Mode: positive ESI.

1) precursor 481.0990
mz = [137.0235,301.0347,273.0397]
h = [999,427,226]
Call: Likely formula C21H20O13 ([M+H]+, ion C21H21O13+). Estimated probability 0.90. tR 7.0 min.
Peak formulas, by exact mass: 137.0235 C7H5O3+; 273.0397 C14H9O6+; 301.0347 C15H9O7+

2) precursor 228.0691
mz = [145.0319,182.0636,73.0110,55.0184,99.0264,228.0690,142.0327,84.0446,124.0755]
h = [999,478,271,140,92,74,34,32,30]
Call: Composition C10H14NO3S+; not identified further. Estimated probability 0.96. tR 7.5 min.
Possible structures for C10H13NO3S [M+H]+ (probability): C=CCSCC(NC(=O)C#CC)C(=O)O (in silico), p=0.13; none of these, p=0.87
Peak formulas, by exact mass: 55.0184 C3H3O+; 73.0110 C3H5S+; 99.0264 C5H7S+; 145.0319 C6H9O2S+; 182.0636 C9H12NOS+; 228.0690 C10H14NO3S+ precursor

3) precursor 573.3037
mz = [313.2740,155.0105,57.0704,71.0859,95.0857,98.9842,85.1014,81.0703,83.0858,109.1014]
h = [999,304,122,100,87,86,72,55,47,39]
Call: Lipid LPI 16:0 (C25H49O12P, [M+H]+); chains and positions are not fixed. Estimated probability 0.97. tR 14.3 min.
Peak formulas, by exact mass: 57.0704 C4H9+; 71.0859 C5H11+; 81.0703 C6H9+; 83.0858 C6H11+; 85.1014 C6H13+; 95.0857 C7H11+; 98.9842 H4O4P+; 155.0105 C3H8O5P+; 313.2740 C19H37O3+

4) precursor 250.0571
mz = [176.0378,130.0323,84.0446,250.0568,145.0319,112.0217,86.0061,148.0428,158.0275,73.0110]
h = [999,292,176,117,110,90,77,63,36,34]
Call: Formula C9H15NO3S2 ([M+H]+), rings plus double bonds: 3. No structure assigned. tR 8.4 min.
Peak formulas, by exact mass: 84.0446 C4H6NO+; 86.0061 C3H4NS+; 112.0217 C5H6NS+; 130.0323 C5H8NOS+; 145.0319 C6H9O2S+; 148.0428 C5H10NO2S+; 176.0378 C6H10NO3S+; 250.0568 C9H16NO3S2+ precursor

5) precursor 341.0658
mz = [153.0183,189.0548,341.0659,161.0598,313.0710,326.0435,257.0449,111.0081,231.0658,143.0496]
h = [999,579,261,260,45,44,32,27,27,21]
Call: Composition C18H13O7+; not identified further. Estimated probability 1.00. tR 7.9 min.
Peak formulas, by exact mass: 153.0183 C7H5O4+; 161.0598 C10H9O2+; 189.0548 C11H9O3+; 313.0710 C17H13O6+; 341.0659 C18H13O7+ precursor

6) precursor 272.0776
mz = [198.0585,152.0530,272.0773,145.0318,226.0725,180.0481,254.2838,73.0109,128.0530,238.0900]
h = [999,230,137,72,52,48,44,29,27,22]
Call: Likely formula C12H17NO2S2 ([M+H]+, ion C12H18NO2S2+). Estimated probability 0.82. tR 10.4 min.
Peak formulas, by exact mass: 145.0318 C6H9O2S+; 152.0530 C8H10NS+; 180.0481 C9H10NOS+; 198.0585 C9H12NO2S+; 226.0725 C11H16NS2+; 272.0773 C12H18NO2S2+ precursor

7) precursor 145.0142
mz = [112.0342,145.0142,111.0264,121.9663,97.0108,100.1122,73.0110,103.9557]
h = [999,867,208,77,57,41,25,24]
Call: Composition C6H9S2+; not identified further. Estimated probability 0.91. tR 11.4 min.
Peak formulas, by exact mass: 97.0108 C5H5S+; 111.0264 C6H7S+; 145.0142 C6H9S2+ precursor

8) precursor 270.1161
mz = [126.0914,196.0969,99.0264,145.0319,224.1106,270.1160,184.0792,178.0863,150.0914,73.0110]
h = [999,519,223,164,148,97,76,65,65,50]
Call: Likely formula C13H19NO3S ([M+H]+, ion C13H20NO3S+). Estimated probability 0.82. tR 9.2 min.
Peak formulas, by exact mass: 73.0110 C3H5S+; 99.0264 C5H7S+; 126.0914 C7H12NO+; 145.0319 C6H9O2S+; 150.0914 C9H12NO+; 178.0863 C10H12NO2+; 184.0792 C9H14NOS+; 196.0969 C10H14NO3+; 224.1106 C12H18NOS+; 270.1160 C13H20NO3S+ precursor

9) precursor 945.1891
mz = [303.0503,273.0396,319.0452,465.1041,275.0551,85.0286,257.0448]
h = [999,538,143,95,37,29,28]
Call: Not annotated. tR 7.0 min.

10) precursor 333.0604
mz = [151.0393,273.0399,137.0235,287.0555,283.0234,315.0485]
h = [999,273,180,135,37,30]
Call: Composition C16H13O8+; not identified further. Estimated probability 1.00. tR 7.2 min.
Possible structures for C16H12O8 [M+H]+ (probability): COC(=O)C12Oc3cccc(O)c3C(=O)C1=C(O)OC=C(C)C2=O, p=0.36; Xanthepinone, COC(=O)C1(O)C(=O)C(C)=COc2oc3cccc(O)c3c(=O)c21, p=0.09; COC1(C(=O)c2ccc(O)c(O)c2)Oc2cc(O)cc(O)c2C1=O, p=0.07; COC(=O)C1=C(O)C2(OC=C(C)C2=O)C(=O)c2c(O)cccc2O1, p=0.05; none of these, p=0.43
Peak formulas, by exact mass: 137.0235 C7H5O3+; 151.0393 C8H7O3+; 273.0399 C14H9O6+; 287.0555 C15H11O6+

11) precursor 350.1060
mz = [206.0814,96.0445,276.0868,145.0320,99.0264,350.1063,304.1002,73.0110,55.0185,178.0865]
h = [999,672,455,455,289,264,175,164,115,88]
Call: Likely formula C17H19NO5S ([M+H]+, ion C17H20NO5S+). Estimated probability 0.70. tR 8.3 min.
Possible structures for C17H19NO5S [M+H]+ (probability): C=CCSCC(NCc1cc(=O)oc2c(C)c(O)ccc12)C(=O)O (in silico), p=0.11; none of these, p=0.89
Peak formulas, by exact mass: 55.0185 C3H3O+; 73.0110 C3H5S+; 96.0445 C5H6NO+; 99.0264 C5H7S+; 145.0320 C6H9O2S+; 178.0865 C10H12NO2+; 206.0814 C11H12NO3+; 276.0868 C14H14NO5+; 304.1002 C16H18NO3S+; 350.1063 C17H20NO5S+ precursor

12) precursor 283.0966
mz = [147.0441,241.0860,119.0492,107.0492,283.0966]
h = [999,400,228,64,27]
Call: Composition C17H15O4+; not identified further. Estimated probability 1.00. tR 10.9 min.
Peak formulas, by exact mass: 107.0492 C7H7O+; 119.0492 C8H7O+; 147.0441 C9H7O2+; 241.0860 C15H13O3+; 283.0966 C17H15O4+ precursor

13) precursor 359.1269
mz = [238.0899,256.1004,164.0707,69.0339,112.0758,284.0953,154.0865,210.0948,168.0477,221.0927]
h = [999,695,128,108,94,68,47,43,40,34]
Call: Likely formula C15H22N2O6S ([M+H]+, ion C15H23N2O6S+). Likely class: Carboxylic acids and derivatives. Estimated probability 0.94. tR 6.4 min.
Peak formulas, by exact mass: 69.0339 C4H5O+; 112.0758 C6H10NO+; 154.0865 C8H12NO2+; 164.0707 C9H10NO2+; 168.0477 C8H10NOS+; 210.0948 C11H16NOS+; 238.0899 C12H16NO2S+; 256.1004 C12H18NO3S+; 284.0953 C13H18NO4S+

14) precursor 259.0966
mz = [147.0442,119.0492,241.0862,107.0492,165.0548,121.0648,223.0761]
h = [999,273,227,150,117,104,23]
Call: Composition C15H15O4+; not identified further. Estimated probability 1.00. tR 9.5 min.
Peak formulas, by exact mass: 107.0492 C7H7O+; 119.0492 C8H7O+; 121.0648 C8H9O+; 147.0442 C9H7O2+; 165.0548 C9H9O3+; 241.0862 C15H13O3+

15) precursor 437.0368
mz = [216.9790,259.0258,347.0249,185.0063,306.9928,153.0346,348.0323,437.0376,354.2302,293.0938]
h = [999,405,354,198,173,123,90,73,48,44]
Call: No confident match or formula. tR 9.6 min.

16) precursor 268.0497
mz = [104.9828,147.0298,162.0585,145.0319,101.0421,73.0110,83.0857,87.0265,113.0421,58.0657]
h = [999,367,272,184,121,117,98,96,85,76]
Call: Likely formula C9H17NO2S3 ([M+H]+, ion C9H18NO2S3+). Likely class: Carboxylic acids and derivatives. Estimated probability 0.93. tR 7.0 min.
Possible structures for C9H17NO2S3 [M+H]+ (probability): C=CCSSC(CC)SCC(N)C(=O)O (in silico), p=0.17; none of these, p=0.83
Peak formulas, by exact mass: 58.0657 C3H8N+; 73.0110 C3H5S+; 83.0857 C6H11+; 87.0265 C4H7S+; 101.0421 C5H9S+; 104.9828 C3H5S2+; 113.0421 C6H9S+; 145.0319 C6H9O2S+; 147.0298 C6H11S2+; 162.0585 C6H12NO2S+

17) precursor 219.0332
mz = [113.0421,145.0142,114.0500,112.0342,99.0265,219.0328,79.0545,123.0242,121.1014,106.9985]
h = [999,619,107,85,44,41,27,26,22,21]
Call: Composition C9H15S3+; not identified further. Estimated probability 0.98. tR 11.3 min.
Possible structures for C9H14S3 [M+H]+ (probability): 2-[(prop-2-enyldisulfanyl)methyl]-3,4-dihydro-2H-thiopyran, C=CCSSCC1CCC=CS1, p=0.20; 3-[(prop-2-enyldisulfanyl)methyl]-3,4-dihydro-2H-thiopyran, C=CCSSCC1CC=CSC1, p=0.04; none of these, p=0.76
Peak formulas, by exact mass: 99.0265 C5H7S+; 113.0421 C6H9S+; 145.0142 C6H9S2+; 219.0328 C9H15S3+ precursor

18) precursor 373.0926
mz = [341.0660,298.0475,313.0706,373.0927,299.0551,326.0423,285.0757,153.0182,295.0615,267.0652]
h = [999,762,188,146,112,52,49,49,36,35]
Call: Likely formula C19H16O8 ([M+H]+, ion C19H17O8+). Estimated probability 0.82. tR 8.2 min.
Peak formulas, by exact mass: 153.0182 C7H5O4+; 285.0757 C16H13O5+; 298.0475 C16H10O6+•; 299.0551 C16H11O6+; 313.0706 C17H13O6+; 341.0660 C18H13O7+; 373.0927 C19H17O8+ precursor

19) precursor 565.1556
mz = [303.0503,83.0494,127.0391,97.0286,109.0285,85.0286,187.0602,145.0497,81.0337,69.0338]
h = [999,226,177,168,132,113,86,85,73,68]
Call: Composition C26H29O14+; not identified further. Estimated probability 1.00. tR 7.9 min.
Peak formulas, by exact mass: 69.0338 C4H5O+; 81.0337 C5H5O+; 83.0494 C5H7O+; 85.0286 C4H5O2+; 97.0286 C5H5O2+; 109.0285 C6H5O2+; 127.0391 C6H7O3+; 145.0497 C6H9O4+; 187.0602 C8H11O5+; 303.0503 C15H11O7+

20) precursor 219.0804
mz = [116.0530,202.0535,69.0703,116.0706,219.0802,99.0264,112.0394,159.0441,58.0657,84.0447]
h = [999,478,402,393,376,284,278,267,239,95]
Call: Composition C8H15N2O3S+; not identified further. Estimated probability 1.00. tR 6.7 min.
Peak formulas, by exact mass: 58.0657 C3H8N+; 69.0703 C5H9+; 84.0447 C4H6NO+; 99.0264 C5H7S+; 112.0394 C5H6NO2+; 116.0530 C5H10NS+; 116.0706 C5H10NO2+; 202.0535 C8H12NO3S+; 219.0802 C8H15N2O3S+ precursor

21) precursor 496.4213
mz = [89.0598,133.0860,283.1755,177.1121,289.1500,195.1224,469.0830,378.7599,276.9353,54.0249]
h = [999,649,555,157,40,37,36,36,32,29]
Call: Likely formula C26H54O7 ([M+NH4]+, ion C26H58NO7+). Estimated probability 0.91. tR 12.6 min.
Possible structures for C26H54O7 [M+NH4]+ (probability): 3,6,9,12,15,18-Hexaoxadotriacontan-1-ol, CCCCCCCCCCCCCCOCCOCCOCCOCCOCCOCCO, p=0.30; CCCCCCCCCCCCC(C)OCCOCCOCCOCCOCCOCCO (in silico), p=0.07; none of these, p=0.63
Peak formulas, by exact mass: 283.1755 C12H27O7+

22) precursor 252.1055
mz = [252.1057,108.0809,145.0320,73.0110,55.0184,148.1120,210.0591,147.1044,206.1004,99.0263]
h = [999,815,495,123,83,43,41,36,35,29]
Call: Composition C13H18NO2S+; not identified further. Estimated probability 0.97. tR 7.9 min.
Peak formulas, by exact mass: 55.0184 C3H3O+; 73.0110 C3H5S+; 108.0809 C7H10N+; 145.0320 C6H9O2S+; 148.1120 C10H14N+; 206.1004 C12H16NS+; 210.0591 C10H12NO2S+; 252.1057 C13H18NO2S+ precursor

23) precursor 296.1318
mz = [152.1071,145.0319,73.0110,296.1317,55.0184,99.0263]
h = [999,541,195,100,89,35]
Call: Best ion formula, uncertain: C15H22NO3S+. Estimated probability 0.59. tR 6.7 min.
Peak formulas, by exact mass: 55.0184 C3H3O+; 73.0110 C3H5S+; 145.0319 C6H9O2S+; 152.1071 C9H14NO+; 296.1317 C15H22NO3S+ precursor

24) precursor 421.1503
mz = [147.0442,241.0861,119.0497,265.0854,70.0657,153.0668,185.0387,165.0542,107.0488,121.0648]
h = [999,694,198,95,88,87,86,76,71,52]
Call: Likely formula C21H24O9 ([M+H]+, ion C21H25O9+). Estimated probability 0.90. tR 7.5 min.
Peak formulas, by exact mass: 107.0488 C7H7O+; 119.0497 C8H7O+; 121.0648 C8H9O+; 147.0442 C9H7O2+; 165.0542 C9H9O3+; 241.0861 C15H13O3+

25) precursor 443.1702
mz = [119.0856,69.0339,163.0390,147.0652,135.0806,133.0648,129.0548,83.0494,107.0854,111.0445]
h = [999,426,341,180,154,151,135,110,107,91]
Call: C24H27O8+ fits the precursor and fragments; [M+H]+ of C24H26O8. Structure not assigned. tR 9.5 min.
Peak formulas, by exact mass: 69.0339 C4H5O+; 83.0494 C5H7O+; 107.0854 C8H11+; 111.0445 C6H7O2+; 119.0856 C9H11+; 129.0548 C6H9O3+; 133.0648 C9H9O+; 135.0806 C9H11O+; 147.0652 C6H11O4+; 163.0390 C9H7O3+

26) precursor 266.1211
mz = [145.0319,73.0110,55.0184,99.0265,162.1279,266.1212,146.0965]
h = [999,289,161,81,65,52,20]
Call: Best ion formula, uncertain: C14H20NO2S+. Estimated probability 0.79. tR 11.2 min.
Peak formulas, by exact mass: 55.0184 C3H3O+; 73.0110 C3H5S+; 99.0265 C5H7S+; 145.0319 C6H9O2S+; 162.1279 C11H16N+; 266.1212 C14H20NO2S+ precursor

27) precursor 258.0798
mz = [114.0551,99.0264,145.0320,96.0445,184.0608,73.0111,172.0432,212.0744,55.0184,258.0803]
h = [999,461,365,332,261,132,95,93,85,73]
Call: Best ion formula, uncertain: C11H16NO4S+. Estimated probability 0.72. tR 7.3 min.
Peak formulas, by exact mass: 55.0184 C3H3O+; 73.0111 C3H5S+; 96.0445 C5H6NO+; 99.0264 C5H7S+; 114.0551 C5H8NO2+; 145.0320 C6H9O2S+; 172.0432 C7H10NO2S+; 184.0608 C8H10NO4+; 212.0744 C10H14NO2S+; 258.0803 C11H16NO4S+ precursor

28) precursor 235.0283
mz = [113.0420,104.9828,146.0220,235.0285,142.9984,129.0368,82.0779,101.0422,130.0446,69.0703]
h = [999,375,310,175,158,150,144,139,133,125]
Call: Composition C9H15OS3+; not identified further. Estimated probability 0.94. tR 11.6 min.
Possible structures for C9H14OS3 [M+H]+ (probability): Ajoene, C=CCSSC=CC[S+]([O-])CC=C, p=0.30; none of these, p=0.70
Peak formulas, by exact mass: 69.0703 C5H9+; 101.0422 C5H9S+; 104.9828 C3H5S2+; 113.0420 C6H9S+; 129.0368 C6H9OS+; 142.9984 C6H7S2+; 235.0285 C9H15OS3+ precursor

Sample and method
Sample origin: Bacteroides thetaiotaomicron
Mass spectrometer: Q Exactive
Strain: VPI-5482
Medium: PSB
Treatment: Onions extract
Extract: C18 SPE, methanol-water (1:1)
Time: 0 h
Method: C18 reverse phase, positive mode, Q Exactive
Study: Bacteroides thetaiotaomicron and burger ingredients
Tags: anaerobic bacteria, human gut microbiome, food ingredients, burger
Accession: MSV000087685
